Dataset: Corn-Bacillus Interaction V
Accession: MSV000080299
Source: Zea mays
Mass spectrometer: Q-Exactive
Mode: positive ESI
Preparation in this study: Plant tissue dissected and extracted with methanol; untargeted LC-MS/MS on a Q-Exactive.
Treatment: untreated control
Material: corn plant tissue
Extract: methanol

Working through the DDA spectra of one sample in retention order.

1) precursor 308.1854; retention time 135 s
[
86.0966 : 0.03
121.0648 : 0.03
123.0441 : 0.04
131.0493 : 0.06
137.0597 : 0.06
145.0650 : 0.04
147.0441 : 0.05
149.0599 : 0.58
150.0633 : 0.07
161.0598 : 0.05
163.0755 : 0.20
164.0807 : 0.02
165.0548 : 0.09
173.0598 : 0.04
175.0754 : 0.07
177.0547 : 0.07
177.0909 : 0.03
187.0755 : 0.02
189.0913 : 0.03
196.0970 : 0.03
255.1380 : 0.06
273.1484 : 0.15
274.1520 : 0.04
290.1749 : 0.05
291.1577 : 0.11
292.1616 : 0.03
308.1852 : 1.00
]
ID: Ion formula C17H26NO4+; adduct and structure open. (p = 0.99).
Peak formulas, by exact mass: 86.0966 C5H12N+ | 121.0648 C8H9O+ | 123.0441 C7H7O2+ | 131.0493 C9H7O+ | 137.0597 C8H9O2+ | 145.0650 C10H9O+ | 147.0441 C9H7O2+ | 149.0599 C9H9O2+ | 161.0598 C10H9O2+ | 163.0755 C10H11O2+ | 165.0548 C9H9O3+ | 175.0754 C11H11O2+ | 177.0547 C10H9O3+ | 177.0909 C11H13O2+ | 189.0913 C12H13O2+ | 196.0970 C10H14NO3+ | 255.1380 C17H19O2+ (2 H2O + NH3 lost) | 273.1484 C17H21O3+ (H2O + NH3 lost) | 290.1749 C17H24NO3+ (H2O lost) | 291.1577 C17H23O4+ (NH3 lost) | 308.1852 C17H26NO4+ (precursor)

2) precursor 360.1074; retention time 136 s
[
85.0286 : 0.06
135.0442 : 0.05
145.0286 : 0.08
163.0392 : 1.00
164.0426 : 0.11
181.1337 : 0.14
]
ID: Ion formula C18H18NO7+; adduct and structure open. Likely class: Carboxylic acids and derivatives. (p = 1.00).
Peak formulas, by exact mass: 85.0286 C4H5O2+ | 135.0442 C8H7O2+ | 145.0286 C9H5O2+ | 163.0392 C9H7O3+

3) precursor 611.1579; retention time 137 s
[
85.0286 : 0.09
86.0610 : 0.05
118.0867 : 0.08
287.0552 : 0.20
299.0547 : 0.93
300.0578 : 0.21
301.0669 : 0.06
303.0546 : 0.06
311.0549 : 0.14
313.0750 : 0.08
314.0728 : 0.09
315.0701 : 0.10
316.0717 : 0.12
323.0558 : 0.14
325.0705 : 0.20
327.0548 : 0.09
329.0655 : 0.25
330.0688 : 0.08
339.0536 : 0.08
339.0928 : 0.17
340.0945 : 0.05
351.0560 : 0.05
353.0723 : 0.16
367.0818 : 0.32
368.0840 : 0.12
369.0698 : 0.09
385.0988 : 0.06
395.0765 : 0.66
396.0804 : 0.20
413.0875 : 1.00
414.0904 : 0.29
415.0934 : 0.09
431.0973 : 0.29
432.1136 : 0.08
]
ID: Ion formula C27H31O16+; adduct and structure open. Likely class: Flavonoids. (p = 1.00).
Peak formulas, by exact mass: 85.0286 C4H5O2+ | 287.0552 C15H11O6+ | 299.0547 C16H11O6+ | 303.0546 C8H15O12+ | 311.0549 C17H11O6+ | 313.0750 C10H17O11+ | 315.0701 C13H15O9+ | 316.0717 C20H12O4+• | 323.0558 C18H11O6+ | 325.0705 C18H13O6+ | 327.0548 C10H15O12+ | 329.0655 C17H13O7+ | 339.0928 C12H19O11+ | 351.0560 C12H15O12+ | 353.0723 C12H17O12+ | 367.0818 C20H15O7+ | 385.0988 C13H21O13+ | 413.0875 C21H17O9+ | 431.0973 C21H19O10+

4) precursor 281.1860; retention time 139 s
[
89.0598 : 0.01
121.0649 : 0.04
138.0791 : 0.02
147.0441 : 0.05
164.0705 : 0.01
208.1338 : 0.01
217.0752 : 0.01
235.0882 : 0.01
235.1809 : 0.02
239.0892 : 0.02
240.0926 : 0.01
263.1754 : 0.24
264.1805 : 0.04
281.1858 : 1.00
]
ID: Ion C15H25N2O3+, likely [M+H]+ of C15H24N2O3; structure open. (p = 0.83).
Peak formulas, by exact mass: 121.0649 C8H9O+ | 147.0441 C9H7O2+ | 164.0705 C9H10NO2+ | 208.1338 C12H18NO2+ (C3H7NO lost) | 235.1809 C14H23N2O+ (CH2O2 lost) | 263.1754 C15H23N2O2+ (H2O lost) | 281.1858 C15H25N2O3+ (precursor)

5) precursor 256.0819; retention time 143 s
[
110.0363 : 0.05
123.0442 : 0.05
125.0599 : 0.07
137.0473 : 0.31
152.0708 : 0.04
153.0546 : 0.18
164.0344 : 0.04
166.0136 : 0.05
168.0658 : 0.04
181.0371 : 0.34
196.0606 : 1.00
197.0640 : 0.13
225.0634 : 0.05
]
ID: Ion C11H14NO6+, likely [M+H]+ of C11H13NO6; structure open. (p = 0.98).
Peak formulas, by exact mass: 123.0442 C7H7O2+ | 125.0599 C7H9O2+ | 137.0473 C7H7NO2+• | 152.0708 C8H10NO2+ | 153.0546 C8H9O3+ | 164.0344 C8H6NO3+ (C3H8O3 lost) | 166.0136 C7H4NO4+ (C4H10O2 lost) | 168.0658 C8H10NO3+ (C3H4O3 lost) | 181.0371 C8H7NO4+• | 196.0606 C9H10NO4+ (C2H4O2 lost)

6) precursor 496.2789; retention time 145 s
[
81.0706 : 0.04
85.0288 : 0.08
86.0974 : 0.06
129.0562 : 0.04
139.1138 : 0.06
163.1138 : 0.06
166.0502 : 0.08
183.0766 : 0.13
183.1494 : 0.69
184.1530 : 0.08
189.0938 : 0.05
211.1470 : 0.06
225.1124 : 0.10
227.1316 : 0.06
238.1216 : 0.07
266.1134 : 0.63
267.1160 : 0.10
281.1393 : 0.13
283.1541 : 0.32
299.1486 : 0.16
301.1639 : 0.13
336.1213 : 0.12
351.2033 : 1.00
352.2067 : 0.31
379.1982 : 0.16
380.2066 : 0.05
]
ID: Ion C23H38N5O7+, likely [M+H]+ of C23H37N5O7; structure open. Likely class: Polypeptides. (p = 0.93).
Possible structures for C23H37N5O7 [M+H]+ (probability): CCC(C)C(NC(=O)C1CCCN1C(=O)CNC(=O)C1CCC(=O)N1)C(=O)NC(C(=O)O)C(C)C (in silico) (0.15) | CC(C)CC(NC(=O)C1CCCN1C(=O)CNC(=O)C1CCC(=O)N1)C(=O)NC(C(=O)O)C(C)C (in silico) (0.04) | none of these (0.81)
Peak formulas, by exact mass: 81.0706 C6H9+ | 85.0288 C4H5O2+ | 86.0974 C5H12N+ | 166.0502 C8H8NO3+ | 183.0766 C8H11N2O3+ | 183.1494 C10H19N2O+ | 211.1470 C16H19+ | 266.1134 C12H16N3O4+ | 281.1393 C15H21O5+ | 283.1541 C15H23O5+ | 299.1486 C15H23O6+ | 301.1639 C15H25O6+ | 351.2033 C17H27N4O4+ | 379.1982 C18H27N4O5+

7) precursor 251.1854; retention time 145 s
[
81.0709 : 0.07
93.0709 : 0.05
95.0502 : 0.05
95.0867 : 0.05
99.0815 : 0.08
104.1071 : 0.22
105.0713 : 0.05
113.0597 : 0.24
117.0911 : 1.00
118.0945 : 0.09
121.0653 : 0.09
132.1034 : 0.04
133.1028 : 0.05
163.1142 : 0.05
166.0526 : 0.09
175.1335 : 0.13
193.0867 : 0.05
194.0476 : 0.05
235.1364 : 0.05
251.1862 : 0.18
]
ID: Ion C12H27O5+, likely [M+H]+ of C12H26O5; structure open. Likely class: Organooxygen compounds. (p = 0.92).
Possible structures for C12H26O5 [M+H]+ (probability): Tetrapropylene glycol, CC(O)COC(C)COC(C)COC(C)CO (0.15) | 3-[3-[3-(3-hydroxypropoxy)propoxy]propoxy]propan-1-ol, OCCCOCCCOCCCOCCCO (0.07) | CC(O)COC(C)COCC(C)OCC(C)O (0.06) | CC(O)COCC(C)OC(C)COCC(C)O (0.04) | none of these (0.68)
Peak formulas, by exact mass: 81.0709 C6H9+ | 93.0709 C7H9+ | 95.0502 C6H7O+ | 99.0815 C6H11O+ | 113.0597 C6H9O2+ | 117.0911 C6H13O2+ | 121.0653 C8H9O+ | 175.1335 C9H19O3+ (C3H8O2 lost) | 251.1862 C12H27O5+ (precursor)

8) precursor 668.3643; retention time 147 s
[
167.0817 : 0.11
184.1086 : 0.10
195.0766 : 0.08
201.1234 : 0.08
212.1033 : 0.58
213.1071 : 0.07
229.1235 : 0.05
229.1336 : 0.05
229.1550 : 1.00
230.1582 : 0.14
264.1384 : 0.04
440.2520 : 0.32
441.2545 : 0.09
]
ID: Ion C30H50N7O10+, likely [M+H]+ of C30H49N7O10; structure open. Likely class: Peptidomimetics. (p = 0.99).
Peak formulas, by exact mass: 167.0817 C8H11N2O2+ | 184.1086 C8H14N3O2+ | 195.0766 C9H11N2O3+ | 201.1234 C9H17N2O3+ | 212.1033 C9H14N3O3+ | 229.1235 C15H17O2+ | 229.1336 C14H17N2O+ | 229.1550 C11H21N2O3+ | 264.1384 C18H18NO+

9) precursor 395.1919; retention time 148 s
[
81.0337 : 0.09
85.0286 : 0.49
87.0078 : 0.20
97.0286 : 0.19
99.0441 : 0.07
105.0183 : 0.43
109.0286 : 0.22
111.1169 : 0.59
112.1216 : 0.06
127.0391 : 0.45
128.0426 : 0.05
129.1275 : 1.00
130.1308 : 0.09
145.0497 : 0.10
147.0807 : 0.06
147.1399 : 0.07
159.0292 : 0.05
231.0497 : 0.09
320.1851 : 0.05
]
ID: Ion C17H31O10+, likely [M+H]+ of C17H30O10; structure open. Likely class: Fatty Acyls. (p = 0.96).
Peak formulas, by exact mass: 81.0337 C5H5O+ | 85.0286 C4H5O2+ | 87.0078 C3H3O3+ | 97.0286 C5H5O2+ | 99.0441 C5H7O2+ | 105.0183 C3H5O4+ | 109.0286 C6H5O2+ | 111.1169 C8H15+ | 127.0391 C6H7O3+ | 129.1275 C8H17O+ | 145.0497 C6H9O4+ | 147.0807 C10H11O+ | 159.0292 C6H7O5+

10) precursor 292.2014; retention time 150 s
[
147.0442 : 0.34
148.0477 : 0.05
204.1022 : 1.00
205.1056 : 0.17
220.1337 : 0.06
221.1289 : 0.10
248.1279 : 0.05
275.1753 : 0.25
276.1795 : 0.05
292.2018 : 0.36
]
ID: Ion formula C16H26N3O2+; adduct and structure open. (p = 1.00).
Peak formulas, by exact mass: 147.0442 C9H7O2+ | 204.1022 C12H14NO2+ (C4H12N2 lost) | 220.1337 C13H18NO2+ (C3H8N2 lost) | 221.1289 C12H17N2O2+ (C4H9N lost) | 275.1753 C16H23N2O2+ (NH3 lost) | 292.2018 C16H26N3O2+ (precursor)

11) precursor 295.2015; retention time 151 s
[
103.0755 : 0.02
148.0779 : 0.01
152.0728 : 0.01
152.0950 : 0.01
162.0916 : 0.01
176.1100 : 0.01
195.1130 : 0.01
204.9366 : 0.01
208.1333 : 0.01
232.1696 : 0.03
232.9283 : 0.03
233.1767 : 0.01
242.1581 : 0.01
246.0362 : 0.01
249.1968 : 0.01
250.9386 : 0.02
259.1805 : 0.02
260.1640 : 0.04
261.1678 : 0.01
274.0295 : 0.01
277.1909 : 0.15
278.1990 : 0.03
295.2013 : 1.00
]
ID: Level 4: C16H26N2O3 | [M+H]+.
Peak formulas, by exact mass: 103.0755 C5H11O2+ | 162.0916 C10H12NO+ | 195.1130 C10H15N2O2+ | 208.1333 C12H18NO2+ (C4H9NO lost) | 232.1696 C15H22NO+ (CH5NO2 lost) | 249.1968 C15H25N2O+ (CH2O2 lost) | 259.1805 C16H23N2O+ (2 H2O lost) | 260.1640 C16H22NO2+ (H2O + NH3 lost) | 277.1909 C16H25N2O2+ (H2O lost) | 278.1990 C16H26N2O2+• | 295.2013 C16H27N2O3+ (precursor)

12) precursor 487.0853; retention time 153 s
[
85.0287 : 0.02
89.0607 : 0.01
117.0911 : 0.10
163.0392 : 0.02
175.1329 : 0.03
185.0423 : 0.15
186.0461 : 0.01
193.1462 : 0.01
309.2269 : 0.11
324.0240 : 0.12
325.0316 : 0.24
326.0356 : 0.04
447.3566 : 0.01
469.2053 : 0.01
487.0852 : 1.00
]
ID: [M+Na]+ of C21H20O12: Hyperoside, O=c1c(OC2OC(CO)C(O)C(O)C2O)c(-c2ccc(O)c(O)c2)oc2cc(O)cc(O)c12, or an isomer much like it. (p = 0.98).
Peak formulas, by exact mass: 85.0287 C4H5O2+ | 89.0607 C4H9O2+ | 117.0911 C6H13O2+ | 163.0392 C9H7O3+ | 185.0423 C6H10NaO5+ | 324.0240 C15H9NaO7+• | 325.0316 C15H10NaO7+ | 487.0852 C21H20NaO12+ (precursor)

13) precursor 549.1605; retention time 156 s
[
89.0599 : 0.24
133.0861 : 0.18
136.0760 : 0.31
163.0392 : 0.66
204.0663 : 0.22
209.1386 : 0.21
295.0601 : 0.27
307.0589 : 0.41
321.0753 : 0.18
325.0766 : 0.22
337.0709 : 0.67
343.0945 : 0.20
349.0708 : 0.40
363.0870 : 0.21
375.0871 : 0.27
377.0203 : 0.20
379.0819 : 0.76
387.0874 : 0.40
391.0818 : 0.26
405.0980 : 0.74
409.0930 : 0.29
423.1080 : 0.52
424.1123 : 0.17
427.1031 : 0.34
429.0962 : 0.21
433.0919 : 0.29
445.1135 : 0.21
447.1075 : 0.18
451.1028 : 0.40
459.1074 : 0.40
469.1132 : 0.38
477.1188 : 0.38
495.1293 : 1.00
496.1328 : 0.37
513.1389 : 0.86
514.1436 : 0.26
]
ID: Ion C26H29O13+, likely [M+H]+ of C26H28O13; structure open. (p = 0.99).
Possible structures for C26H28O13 [M+H]+ (probability): CC1OC(c2c(O)c(C3OCC(O)C(O)C3O)c3oc(-c4ccc(O)cc4)cc(=O)c3c2O)C(O)C(O)C1O (in silico) (0.07) | CC1OC(c2c(O)c(C3OCC(O)C(O)C3O)c(O)c3c(=O)cc(-c4ccc(O)cc4)oc23)C(O)C(O)C1O (in silico) (0.03) | none of these (0.90)
Peak formulas, by exact mass: 89.0599 C4H9O2+ | 133.0861 C6H13O3+ | 163.0392 C9H7O3+ | 295.0601 C17H11O5+ | 307.0589 C18H11O5+ | 321.0753 C19H13O5+ | 325.0766 C11H17O11+ | 337.0709 C19H13O6+ | 387.0874 C23H15O6+ | 405.0980 C23H17O7+ | 423.1080 C23H19O8+ | 427.1031 C22H19O9+ | 429.0962 C25H17O7+ | 433.0919 C24H17O8+ | 445.1135 C22H21O10+ | 447.1075 C25H19O8+ | 451.1028 C24H19O9+ (C2H10O4 lost) | 459.1074 C26H19O8+ (H10O5 lost) | 469.1132 C24H21O10+ (C2H8O3 lost) | 477.1188 C26H21O9+ (H8O4 lost) | 495.1293 C26H23O10+ (3 H2O lost) | 513.1389 C26H25O11+ (2 H2O lost)

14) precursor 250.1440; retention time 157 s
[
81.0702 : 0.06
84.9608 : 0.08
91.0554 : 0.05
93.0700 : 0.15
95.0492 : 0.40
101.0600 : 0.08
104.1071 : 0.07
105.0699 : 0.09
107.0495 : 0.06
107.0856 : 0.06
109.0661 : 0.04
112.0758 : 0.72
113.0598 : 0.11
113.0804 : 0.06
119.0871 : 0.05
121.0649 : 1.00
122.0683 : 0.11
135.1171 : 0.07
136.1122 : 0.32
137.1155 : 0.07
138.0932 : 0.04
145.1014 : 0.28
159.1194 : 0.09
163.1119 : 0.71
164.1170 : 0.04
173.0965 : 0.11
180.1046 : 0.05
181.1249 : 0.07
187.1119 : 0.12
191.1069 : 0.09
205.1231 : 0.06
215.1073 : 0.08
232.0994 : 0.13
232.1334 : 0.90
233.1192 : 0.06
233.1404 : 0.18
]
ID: Ion formula C14H20NO3+; adduct and structure open. (p = 1.00).
Peak formulas, by exact mass: 81.0702 C6H9+ | 91.0554 C7H7+ | 93.0700 C7H9+ | 95.0492 C6H7O+ | 101.0600 C5H9O2+ | 104.1071 C5H14NO+ | 105.0699 C8H9+ | 107.0495 C7H7O+ | 107.0856 C8H11+ | 112.0758 C6H10NO+ | 113.0598 C6H9O2+ | 121.0649 C8H9O+ | 135.1171 C10H15+ | 136.1122 C9H14N+ | 145.1014 C11H13+ | 163.1119 C11H15O+ (C3H5NO2 lost) | 173.0965 C12H13O+ (C2H7NO2 lost) | 187.1119 C13H15O+ (CH5NO2 lost) | 191.1069 C12H15O2+ (C2H5NO lost) | 205.1231 C13H17O2+ (CH3NO lost) | 215.1073 C14H15O2+ (H2O + NH3 lost) | 232.1334 C14H18NO2+ (H2O lost) | 233.1404 C14H19NO2+•

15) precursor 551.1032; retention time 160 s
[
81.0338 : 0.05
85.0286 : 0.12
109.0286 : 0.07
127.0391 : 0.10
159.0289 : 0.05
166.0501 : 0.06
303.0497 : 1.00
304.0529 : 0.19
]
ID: Quercetin 3-O-malonylglucoside, C24H22O15, [M+H]+, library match (level 2). SMILES O=C(O)CC(=O)OCC1OC(Oc2c(-c3ccc(O)c(O)c3)oc3cc(O)cc(O)c3c2=O)C(O)C(O)C1O Regioisomers cannot be ruled out by MS2.
Peak formulas, by exact mass: 81.0338 C5H5O+ | 85.0286 C4H5O2+ | 109.0286 C6H5O2+ | 127.0391 C6H7O3+ | 159.0289 C6H7O5+ | 303.0497 C15H11O7+

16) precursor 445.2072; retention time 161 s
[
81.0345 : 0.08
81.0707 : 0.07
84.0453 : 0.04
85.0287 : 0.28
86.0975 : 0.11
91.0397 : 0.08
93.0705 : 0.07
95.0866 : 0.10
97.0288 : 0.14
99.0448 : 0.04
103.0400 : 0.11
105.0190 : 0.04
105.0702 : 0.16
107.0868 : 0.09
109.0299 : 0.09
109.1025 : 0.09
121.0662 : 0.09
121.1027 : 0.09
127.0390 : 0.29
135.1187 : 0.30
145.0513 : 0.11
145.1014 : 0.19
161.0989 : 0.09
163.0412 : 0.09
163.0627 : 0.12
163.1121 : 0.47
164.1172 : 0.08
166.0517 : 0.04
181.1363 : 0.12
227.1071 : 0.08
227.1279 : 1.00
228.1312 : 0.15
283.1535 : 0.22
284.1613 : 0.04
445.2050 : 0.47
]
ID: Ion formula C22H29N4O6+; adduct and structure open. May be an in-source fragment. (p = 0.90).
Peak formulas, by exact mass: 81.0345 C5H5O+ | 81.0707 C6H9+ | 84.0453 C4H6NO+ | 85.0287 C4H5O2+ | 86.0975 C5H12N+ | 91.0397 C3H7O3+ | 93.0705 C7H9+ | 95.0866 C7H11+ | 97.0288 C5H5O2+ | 99.0448 C5H7O2+ | 103.0400 C4H7O3+ | 105.0702 C8H9+ | 127.0390 C6H7O3+ | 145.0513 C7H5N4+ | 145.1014 C11H13+ | 163.0627 C9H9NO2+• | 163.1121 C11H15O+ | 227.1071 C15H15O2+ | 283.1535 C15H23O5+ | 284.1613 C13H22N3O4+ | 445.2050 C22H29N4O6+ (precursor)

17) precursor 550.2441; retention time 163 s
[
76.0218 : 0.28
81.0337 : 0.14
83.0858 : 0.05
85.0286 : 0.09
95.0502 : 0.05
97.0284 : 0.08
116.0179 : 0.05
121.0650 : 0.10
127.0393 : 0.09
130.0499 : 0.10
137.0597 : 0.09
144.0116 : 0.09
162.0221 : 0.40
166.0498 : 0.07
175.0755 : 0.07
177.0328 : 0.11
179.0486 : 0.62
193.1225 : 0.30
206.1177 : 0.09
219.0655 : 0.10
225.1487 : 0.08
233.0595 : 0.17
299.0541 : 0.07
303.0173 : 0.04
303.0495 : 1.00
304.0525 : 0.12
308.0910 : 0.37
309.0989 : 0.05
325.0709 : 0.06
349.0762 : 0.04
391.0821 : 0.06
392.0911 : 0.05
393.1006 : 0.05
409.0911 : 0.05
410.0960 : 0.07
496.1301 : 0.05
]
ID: Ion C23H40N3O10S+, likely [M+H]+ of C23H39N3O10S; structure open. Likely class: Carboxylic acids and derivatives. (p = 0.92).
Peak formulas, by exact mass: 76.0218 C2H6NS+ | 81.0337 C5H5O+ | 83.0858 C6H11+ | 85.0286 C4H5O2+ | 95.0502 C6H7O+ | 97.0284 C5H5O2+ | 121.0650 C8H9O+ | 127.0393 C6H7O3+ | 130.0499 C5H8NO3+ | 137.0597 C8H9O2+ | 144.0116 C5H6NO2S+ | 162.0221 C5H8NO3S+ | 166.0498 C8H8NO3+ | 175.0755 C11H11O2+ | 193.1225 C12H17O2+ | 206.1177 C12H16NO2+ | 219.0655 C12H11O4+ | 225.1487 C13H21O3+ | 303.0173 C11H11O8S+ | 303.0495 C7H15N2O9S+ | 308.0910 C10H18N3O6S+ | 325.0709 C10H17N2O8S+ | 391.0821 C14H19N2O9S+ | 409.0911 C14H21N2O10S+

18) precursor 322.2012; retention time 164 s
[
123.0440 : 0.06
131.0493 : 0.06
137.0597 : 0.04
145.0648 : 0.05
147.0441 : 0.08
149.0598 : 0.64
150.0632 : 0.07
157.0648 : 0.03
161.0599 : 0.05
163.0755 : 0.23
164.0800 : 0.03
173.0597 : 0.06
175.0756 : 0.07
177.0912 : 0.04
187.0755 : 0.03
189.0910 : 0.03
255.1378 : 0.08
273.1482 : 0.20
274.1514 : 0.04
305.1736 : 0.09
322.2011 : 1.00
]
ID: Ion formula C18H28NO4+; adduct and structure open. (p = 0.99).
Peak formulas, by exact mass: 123.0440 C7H7O2+ | 131.0493 C9H7O+ | 137.0597 C8H9O2+ | 145.0648 C10H9O+ | 147.0441 C9H7O2+ | 149.0598 C9H9O2+ | 157.0648 C11H9O+ | 161.0599 C10H9O2+ | 163.0755 C10H11O2+ | 173.0597 C11H9O2+ | 175.0756 C11H11O2+ | 177.0912 C11H13O2+ | 189.0910 C12H13O2+ | 255.1378 C17H19O2+ (CH9NO2 lost) | 273.1482 C17H21O3+ (CH7NO lost) | 305.1736 C18H25O4+ (NH3 lost) | 322.2011 C18H28NO4+ (precursor)
